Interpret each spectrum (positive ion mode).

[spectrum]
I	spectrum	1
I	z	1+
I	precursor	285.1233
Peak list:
178.0499	1.00 <C9H8NO3+>
267.1128	0.89 <C16H15N2O2+ loss of H2O>
134.0602	0.75 <C8H8NO+>
285.1235	0.72 <C16H17N2O3+ (precursor)>
160.0394	0.39 <C9H6NO2+>
112.0760	0.28 <C6H10NO+>
167.9938	0.20
72.0450	0.16 <C3H6NO+>
204.9973	0.14
118.0321	0.14
124.0219	0.12
239.1185	0.10 <C15H15N2O+ loss of CH2O2>
69.0705	0.07 <C5H9+>
140.1071	0.06
88.0220	0.06
113.0961	0.05
86.0604	0.05 <C4H8NO+>
125.0248	0.05
109.1014	0.04
95.0859	0.04
83.0860	0.04
85.1015	0.04
196.0067	0.04
215.0397	0.03
240.1048	0.03
81.0703	0.03
67.0549	0.03
132.0447	0.03
Composition C16H17N2O3+; not identified further. Eluted at 7.0 min.

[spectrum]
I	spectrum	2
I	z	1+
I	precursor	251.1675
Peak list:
139.0423	1.00 <C4H11O3S+>
77.0061	0.28 <C2H5OS+>
71.0861	0.15 <C5H11+>
57.0706	0.14 <C4H9+>
93.0009	0.14 <C2H5O2S+>
62.9906	0.09 <CH3OS+>
121.0320	0.06 <C4H9O2S+>
74.9905	0.04 <C2H3OS+>
58.9957	0.02
251.1671	0.02 <C12H27O3S+ (precursor)>
Composition C12H27O3S+; not identified further. Eluted at 7.1 min.

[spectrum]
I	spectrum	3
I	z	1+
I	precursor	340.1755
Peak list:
121.0650	1.00 <C8H9O+>
107.0495	0.82 <C7H7O+>
85.0653	0.51 <C5H9O+>
57.0706	0.44 <C4H9+>
205.1223	0.43 <C13H17O2+>
149.0598	0.24 <C9H9O2+>
187.1118	0.11 <C13H15O+>
74.0971	0.11 <C4H12N+>
145.0649	0.07 <C10H9O+>
72.0450	0.06 <C3H6NO+>
137.0600	0.05 <C8H9O2+>
118.0320	0.04
147.0803	0.03
159.0807	0.03
219.8331	0.03
131.0493	0.02
223.1319	0.01
212.0708	0.01
133.0646	0.01
95.0861	0.01
55.0549	0.01
163.0754	0.01
Composition C17H26NO6+; not identified further. Eluted at 7.0 min.

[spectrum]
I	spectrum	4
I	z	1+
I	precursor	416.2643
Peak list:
74.0970	1.00 <C4H12N+>
123.0805	0.83 <C8H11O+>
291.1953	0.63 <C18H27O3+>
109.0651	0.50 <C7H9O+>
81.0705	0.42 <C6H9+>
99.0809	0.41 <C6H11O+>
90.0554	0.33 <C3H8NO2+>
273.1843	0.25
149.0961	0.20 <C10H13O+>
121.1012	0.19 <C9H13+>
95.0498	0.19 <C6H7O+>
69.0703	0.17 <C5H9+>
71.0497	0.17 <C4H7O+>
107.0493	0.17 <C7H7O+>
107.0860	0.16 <C8H11+>
95.0861	0.16 <C7H11+>
97.0653	0.16 <C6H9O+>
67.0548	0.16 <C5H7+>
127.0750	0.15 <C7H11O2+>
57.0340	0.15 <C3H5O+>
93.0704	0.14 <C7H9+>
109.1016	0.13 <C8H13+>
223.1323	0.13
139.1119	0.13 <C9H15O+>
125.0967	0.12 <C8H13O+>
131.0858	0.12 <C10H11+>
91.0548	0.11 <C7H7+>
79.0549	0.11 <C6H7+>
Composition C21H38NO7+; not identified further. Eluted at 7.0 min.

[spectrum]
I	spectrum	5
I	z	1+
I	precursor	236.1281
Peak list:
112.0759	1.00 <C6H10NO+>
123.0442	0.51 <C7H7O2+>
69.0705	0.29 <C5H9+>
218.0632	0.16
190.0681	0.13
72.0449	0.12 <C3H6NO+>
153.0000	0.09
88.0219	0.07
236.1304	0.07 <C13H18NO3+ (precursor)>
148.0758	0.07 <C9H10NO+ loss of C4H8O2>
134.0602	0.06 <C8H8NO+>
120.0811	0.05 <C8H10N+>
190.1597	0.04
84.0812	0.03
208.1698	0.03
218.1174	0.03
81.0706	0.03
128.0529	0.02
201.1135	0.02
57.0706	0.02
130.0478	0.02
148.1115	0.02
69.0344	0.02
93.0577	0.02
101.8603	0.02
164.0175	0.02
190.1239	0.02
86.0970	0.02
Ion C13H18NO3+, likely [M+H]+ of C13H17NO3; structure open. Eluted at 6.9 min.

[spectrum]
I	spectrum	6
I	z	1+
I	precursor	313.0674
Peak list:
146.0812	1.00 <C6H12NO3+>
167.9936	0.90 <C7H6NS2+>
90.0555	0.39 <C3H8NO2+>
72.0450	0.36 <C3H6NO+>
224.0199	0.29 <C10H10NOS2+ loss of C3H7NO2>
57.0342	0.05 <C3H5O+>
206.0094	0.04 <C10H8NS2+>
136.0215	0.02
74.0971	0.01
194.0084	0.01
81.0704	0.01
168.9966	0.01
196.0254	0.01
146.0533	0.01
295.0573	0.01
155.0495	0.01
Ion C13H17N2O3S2+, likely [M+H]+ of C13H16N2O3S2; structure open. Likely class: Benzothiazoles. Eluted at 7.1 min.

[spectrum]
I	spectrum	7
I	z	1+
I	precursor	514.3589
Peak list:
59.0498	1.00 <C3H7O+>
131.0704	0.68 <C6H11O3+>
103.0757	0.15 <C5H11O2+>
117.0912	0.10 <C6H13O2+>
74.0969	0.08
115.0756	0.04 <C6H11O2+>
57.0342	0.04 <C3H5O+>
175.1335	0.02
189.1126	0.01
316.7863	0.01
100.0760	0.01
Ion C24H52NO10+, likely [M+NH4]+ of C24H48O10; structure open. Eluted at 7.1 min.
Structure candidates for C24H48O10 [M+NH4]+, most likely first: CC(O)COC(C)COC(C)COC(C)COC(C)COC(C)COC(C)COC(C)C(=O)O (in silico): 0.16 | CC(O)COC(C)COC(C)COC(C)C(=O)OC(C)COC(C)COC(C)COC(C)CO: 0.08 | CC(O)COC(C)COC(C)COC(C)COC(C)COC(C)COC(C)COCCC(=O)O: 0.04 | not listed: 0.72

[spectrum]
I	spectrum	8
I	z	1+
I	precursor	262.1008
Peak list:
262.1007	1.00 <C13H16N3OS+ (precursor)>
116.0531	0.21 <C5H10NS+>
84.0813	0.17 <C5H10N+>
120.0446	0.11 <C7H6NO+>
179.0275	0.03 <C8H7N2OS+ loss of C5H9N>
59.9909	0.02 <CH2NS+>
111.0919	0.02 <C6H11N2+>
92.0499	0.01 <C6H6N+>
56.0502	0.01 <C3H6N+>
149.0232	0.01
93.0578	0.01
134.0603	0.01
174.1279	0.01
86.0967	0.01
244.1342	0.01
169.0431	0.01
Ion C13H16N3OS+, likely [M+H]+ of C13H15N3OS; structure open. Eluted at 7.0 min.

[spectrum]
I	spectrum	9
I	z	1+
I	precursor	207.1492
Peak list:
108.0811	1.00 <C7H10N+ loss of C5H9NO>
134.0601	0.89 <C8H8NO+ loss of C4H11N>
207.1496	0.32 <C12H19N2O+ (precursor)>
106.0655	0.14 <C7H8N+>
93.0578	0.11 <C6H7N+•>
57.0706	0.05 <C4H9+>
166.9857	0.03
165.9781	0.01
Ion C12H19N2O+, likely [M+H]+ of C12H18N2O; structure open. Likely class: Benzene and substituted derivatives. Eluted at 7.1 min.
Structure candidates for C12H18N2O [M+H]+, most likely first: 1-methyl-3-(2-methylpropyl)-1-phenylurea, CC(C)CNC(=O)N(C)c1ccccc1: 0.07 | 3-butyl-1-methyl-1-phenylurea, CCCCNC(=O)N(C)c1ccccc1: 0.06 | not listed: 0.87

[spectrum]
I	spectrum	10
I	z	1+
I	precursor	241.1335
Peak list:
134.0600	1.00 <C8H8NO+>
241.1332	0.56 <C15H17N2O+ (precursor)>
226.1098	0.26 <C14H14N2O+•>
225.1020	0.08 <C14H13N2O+ loss of CH4>
209.1070	0.04 <C14H13N2+ loss of CH4O>
196.0756	0.04
210.0913	0.03
106.0654	0.02
120.0444	0.02
Ion C15H17N2O+, likely [M+H]+ of C15H16N2O; structure open. Likely class: Benzene and substituted derivatives. Eluted at 7.0 min.
Structure candidates for C15H16N2O [M+H]+, most likely first: bis[4-(methylamino)phenyl]methanone, CNc1ccc(C(=O)c2ccc(NC)cc2)cc1: 0.46 | 1,3-Dimethyl-1,3-diphenylurea, CN(C(=O)N(C)c1ccccc1)c1ccccc1: 0.04 | not listed: 0.50

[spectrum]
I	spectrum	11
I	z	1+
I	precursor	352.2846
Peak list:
58.0658	1.00 <C3H8N+>
74.0970	0.18 <C4H12N+>
167.9939	0.05
151.1120	0.05 <C10H15O+>
112.0759	0.03
352.2877	0.03 <C21H38NO3+ (precursor)>
72.0450	0.03
95.0496	0.02
86.0967	0.01
223.1341	0.01
163.1125	0.01
57.0703	0.01
334.2372	0.01
134.0599	0.01
Composition C21H38NO3+; not identified further. Eluted at 7.1 min.
Structure candidates for C21H34O3 [M+NH4]+, most likely first: tert-butyl 3-(3,5-ditert-butyl-4-hydroxyphenyl)propanoate, CC(C)(C)OC(=O)CCc1cc(C(C)(C)C)c(O)c(C(C)(C)C)c1: 0.30 | not listed: 0.70

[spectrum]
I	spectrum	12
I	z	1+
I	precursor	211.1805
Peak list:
86.0969	1.00 <C5H12N+>
211.1805	0.53 <C12H23N2O+ (precursor)>
112.0760	0.45 <C6H10NO+ loss of C6H13N>
69.0705	0.09 <C5H9+>
129.1024	0.09 <C6H13N2O+ loss of C6H10>
133.1012	0.06 <C10H13+ loss of C2H10N2O>
95.0496	0.04
151.1118	0.04
83.0861	0.04
109.0651	0.02
81.0705	0.02
105.0703	0.02
155.0702	0.02
91.0547	0.02
67.0549	0.02
193.1223	0.02
55.0549	0.01
109.1015	0.01
147.1170	0.01
151.0752	0.01
Composition C12H23N2O+; not identified further. Eluted at 7.0 min.

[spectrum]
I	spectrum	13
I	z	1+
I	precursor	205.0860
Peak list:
163.0390	1.00 <C9H7O3+ loss of C3H6>
205.0859	0.59 <C12H13O3+ (precursor)>
121.0286	0.30 <C7H5O2+ loss of C5H8O>
107.0495	0.13 <C7H7O+ loss of C5H6O2>
79.0548	0.09 <C6H7+>
167.0339	0.08
65.0392	0.08 <C5H5+>
57.0706	0.07 <C4H9+>
135.0442	0.07 <C8H7O2+ loss of C4H6O>
149.0233	0.04 <C8H5O3+ loss of C4H8>
93.0339	0.04 <C6H5O+>
86.0970	0.03
85.0652	0.03
121.1015	0.03
149.0963	0.03
121.0654	0.03
149.0596	0.02
145.1013	0.02
91.0546	0.02
112.0762	0.02
131.0860	0.02
93.0704	0.02
107.0856	0.02
145.0652	0.02
159.1169	0.02
95.0496	0.02
187.1113	0.01
69.0706	0.01
Composition C12H13O3+; not identified further. Eluted at 7.1 min.

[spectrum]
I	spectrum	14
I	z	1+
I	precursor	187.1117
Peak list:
187.1115	1.00 <C13H15O+ (precursor)>
145.0648	0.86 <C10H9O+ loss of C3H6>
159.0805	0.57 <C11H11O+ loss of C2H4>
158.0727	0.24 <C11H10O+•>
131.0857	0.12 <C10H11+ loss of C3H4O>
172.0882	0.10 <C12H12O+•>
131.0493	0.10 <C9H7O+ loss of C4H8>
107.0495	0.10 <C7H7O+ loss of C6H8>
117.0701	0.06 <C9H9+ loss of C4H6O>
159.1163	0.06 <C12H15+ loss of CO>
155.0603	0.05
55.9351	0.04
55.0549	0.03 <C4H7+>
93.0704	0.03
169.0764	0.03
181.9504	0.03
145.0997	0.02
146.0729	0.02
90.9484	0.02
113.9637	0.02
144.0570	0.02
72.0451	0.02
133.0652	0.02
72.9379	0.02
169.1006	0.02
141.0699	0.02
132.0570	0.02
123.9455	0.02
Composition C13H15O+; not identified further. Eluted at 7.0 min.

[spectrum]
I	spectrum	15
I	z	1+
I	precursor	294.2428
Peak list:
81.0704	1.00 <C6H9+>
93.0703	0.92 <C7H9+>
95.0859	0.87 <C7H11+>
107.0858	0.80 <C8H11+>
135.1168	0.79 <C10H15+>
121.1014	0.75 <C9H13+>
67.0548	0.68 <C5H7+>
277.2160	0.65 <C18H29O2+ loss of NH3>
79.0548	0.56 <C6H7+>
109.1015	0.54 <C8H13+>
119.0857	0.47 <C9H11+>
133.1013	0.47 <C10H13+>
105.0702	0.46 <C8H9+>
57.0342	0.44 <C3H5O+>
147.1169	0.39 <C11H15+>
91.0547	0.39 <C7H7+>
69.0704	0.35 <C5H9+>
145.1012	0.33 <C11H13+>
187.1481	0.31
97.1015	0.28 <C7H13+>
55.0549	0.27 <C4H7+>
175.1481	0.27 <C13H19+>
83.0860	0.26 <C6H11+>
161.1328	0.25 <C12H17+>
131.0855	0.24 <C10H11+>
159.1169	0.24 <C12H15+>
259.2061	0.24 <C18H27O+ loss of H2O + NH3>
97.0652	0.23 <C6H9O+>
Composition C18H32NO2+; not identified further. Eluted at 7.0 min.

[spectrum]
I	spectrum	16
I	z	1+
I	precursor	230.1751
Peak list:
130.1228	1.00 <C7H16NO+>
212.1645	0.54
156.1020	0.24 <C8H14NO2+ loss of C4H10O>
100.0397	0.15
72.0450	0.09
57.0705	0.07
112.1123	0.07 <C7H14N+>
130.1588	0.05
95.0859	0.04 <C7H11+>
71.0498	0.03 <C4H7O+>
128.0708	0.03 <C6H10NO2+>
230.1769	0.03 <C12H24NO3+ (precursor)>
113.0965	0.02 <C7H13O+>
184.1696	0.02
67.0548	0.01 <C5H7+>
84.0814	0.01 <C5H10N+>
174.1126	0.01 <C8H16NO3+ loss of C4H8>
Formula C12H23NO3, ion [M+H]+. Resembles Icaridin (CCC(C)OC(=O)N1CCCCC1CCO) but not peak for peak; possibly an isomer. Belongs to Organoheterocyclic compounds / Piperidines. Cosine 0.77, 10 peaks. Eluted at 7.1 min.

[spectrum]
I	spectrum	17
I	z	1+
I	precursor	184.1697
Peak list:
184.1695	1.00 <C11H22NO+ (precursor)>
112.1123	0.19 <C7H14N+ loss of C4H8O>
128.1071	0.13 <C7H14NO+ loss of C4H8>
110.0967	0.08 <C7H12N+ loss of C4H10O>
70.0657	0.04 <C4H8N+>
72.0450	0.04 <C3H6NO+>
57.0705	0.03 <C4H9+>
56.0501	0.03 <C3H6N+>
166.1589	0.03 <C11H20N+ loss of H2O>
86.0969	0.02 <C5H12N+ loss of C6H10O>
100.1123	0.02 <C6H14N+ loss of C5H8O>
102.0916	0.02 <C5H12NO+ loss of C6H10>
165.9779	0.01
124.1122	0.01 <C8H14N+ loss of C3H8O>
55.0549	0.01 <C4H7+>
142.1228	0.01 <C8H16NO+ loss of C3H6>
68.0500	0.01
83.0860	0.01
128.1434	0.01
Composition C11H22NO+; not identified further. Eluted at 7.1 min.

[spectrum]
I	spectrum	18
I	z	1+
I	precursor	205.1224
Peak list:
57.0706	1.00 <C4H9+>
121.0650	0.93 <C8H9O+ loss of C5H8O>
149.0597	0.74 <C9H9O2+ loss of C4H8>
107.0495	0.62 <C7H7O+ loss of C6H10O>
205.1222	0.43 <C13H17O2+ (precursor)>
145.0648	0.37 <C10H9O+ loss of C3H8O>
85.0653	0.30 <C5H9O+>
187.1117	0.24 <C13H15O+ loss of H2O>
159.0805	0.14 <C11H11O+ loss of C2H6O>
59.0498	0.10 <C3H7O+>
163.0755	0.08 <C10H11O2+ loss of C3H6>
133.0650	0.08 <C9H9O+ loss of C4H8O>
135.0443	0.07 <C8H7O2+ loss of C5H10>
147.0805	0.07 <C10H11O+ loss of C3H6O>
123.0442	0.06 <C7H7O2+ loss of C6H10>
131.0492	0.06 <C9H7O+ loss of C4H10O>
93.0704	0.05 <C7H9+>
103.0545	0.05 <C8H7+>
158.0728	0.04
73.0654	0.03
117.0703	0.03
55.0550	0.03
131.0854	0.03
172.0883	0.03
161.0959	0.03
91.0546	0.03
69.0705	0.03
95.0861	0.02
Composition C13H17O2+; not identified further. Eluted at 7.0 min.

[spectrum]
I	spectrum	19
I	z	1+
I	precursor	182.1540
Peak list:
182.1538	1.00 <C11H20NO+ (precursor)>
86.0969	0.29 <C5H12N+ loss of C6H8O>
97.0651	0.17 <C6H9O+ loss of C5H11N>
153.9779	0.10
55.0185	0.08 <C3H3O+>
72.0450	0.08 <C3H6NO+>
112.0759	0.05 <C6H10NO+ loss of C5H10>
69.0705	0.05 <C5H9+>
166.9857	0.05
130.9819	0.03
158.9767	0.02
122.0060	0.01
84.0812	0.01 <C5H10N+ loss of C6H10O>
116.9657	0.01
113.9641	0.01
110.0062	0.01
100.1125	0.01
78.0343	0.01
165.9783	0.01
152.0163	0.01
83.0860	0.01
135.0137	0.01
Ion C11H20NO+, likely [M+H]+ of C11H19NO; structure open. Eluted at 7.0 min.
Structure candidates for C11H19NO [M+H]+, most likely first: 1-piperidin-1-ylhex-2-en-1-one, CCCC=CC(=O)N1CCCCC1 (in silico): 0.12 | not listed: 0.88

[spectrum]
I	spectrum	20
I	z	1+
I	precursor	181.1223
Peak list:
181.1222	1.00 <C11H17O2+ (precursor)>
135.1169	0.30 <C10H15+ loss of CH2O2>
163.1117	0.23 <C11H15O+ loss of H2O>
107.0858	0.15 <C8H11+ loss of C3H6O2>
121.1014	0.10 <C9H13+ loss of C2H4O2>
95.0860	0.09 <C7H11+ loss of C4H6O2>
145.1012	0.07 <C11H13+ loss of 2 H2O>
93.0703	0.06 <C7H9+ loss of C4H8O2>
139.0755	0.06 <C8H11O2+ loss of C3H6>
81.0704	0.04 <C6H9+>
123.0807	0.03 <C8H11O+ loss of C3H6O>
125.0599	0.02 <C7H9O2+ loss of C4H8>
153.1272	0.02 <C10H17O+ loss of CO>
109.1015	0.02 <C8H13+ loss of C3H4O2>
59.0498	0.02 <C3H7O+>
119.0857	0.02 <C9H11+ loss of C2H6O2>
79.0548	0.02 <C6H7+>
69.0705	0.01 <C5H9+>
121.0652	0.01 <C8H9O+ loss of C3H8O>
137.1325	0.01 <C10H17+ loss of CO2>
72.0450	0.01
111.0444	0.01 <C6H7O2+ loss of C5H10>
111.0806	0.01
57.0706	0.01 <C4H9+>
97.0653	0.01 <C6H9O+ loss of C5H8O>
153.1391	0.01
69.0341	0.01 <C4H5O+>
83.0861	0.01 <C6H11+ loss of C5H6O2>
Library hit: Dihydroactinidiolide; C11H16O2; [M+H]+; CC1(C)CCCC2(C)OC(=O)C=C12. Belongs to Organoheterocyclic compounds > Benzofurans. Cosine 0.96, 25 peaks. Eluted at 7.1 min.

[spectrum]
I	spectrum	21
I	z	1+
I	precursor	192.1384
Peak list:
192.1382	1.00 <C12H18NO+ (precursor)>
147.0804	0.49 <C10H11O+ loss of C2H7N>
72.0450	0.34 <C3H6NO+>
119.0493	0.14 <C8H7O+ loss of C4H11N>
150.0912	0.09 <C9H12NO+ loss of C3H6>
136.0759	0.05 <C8H10NO+ loss of C4H8>
118.0653	0.05 <C8H8N+ loss of C4H10O>
105.0339	0.04 <C7H5O+ loss of C5H13N>
174.1281	0.02 <C12H16N+ loss of H2O>
150.0369	0.01
91.0544	0.01
168.9778	0.01
137.0962	0.01
119.0857	0.01
174.9523	0.01
132.0807	0.01
140.9819	0.01
100.0762	0.01
177.1148	0.01
169.0342	0.01
174.0996	0.01
116.9660	0.01
79.0549	0.01
109.0647	0.01
131.0739	0.01
139.9827	0.01
Ion C12H18NO+, likely [M+H]+ of C12H17NO; structure open. Eluted at 7.2 min.

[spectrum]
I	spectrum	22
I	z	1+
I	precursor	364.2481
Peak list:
171.1380	1.00 <C10H19O2+>
57.0705	0.79 <C4H9+>
134.0965	0.33 <C9H12N+>
74.0970	0.29 <C4H12N+>
73.0289	0.11 <C3H5O2+>
238.1435	0.09 <C13H20NO3+>
167.9938	0.06
223.1196	0.05
101.0600	0.04 <C5H9O2+>
99.1175	0.03
176.1064	0.03
81.0704	0.03
120.0809	0.03
150.0909	0.03
109.1015	0.03
134.0600	0.02
241.1890	0.02
212.1263	0.02
108.0811	0.02
67.0550	0.02
130.9803	0.02
85.0651	0.02
69.0705	0.02
Composition C21H34NO4+; not identified further. Eluted at 7.0 min.

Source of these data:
Instrument: Q Exactive HF
Preparation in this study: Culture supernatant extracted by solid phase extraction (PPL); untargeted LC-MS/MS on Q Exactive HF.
Extract: solid phase extraction (PPL)
Material: culture supernatant
Project: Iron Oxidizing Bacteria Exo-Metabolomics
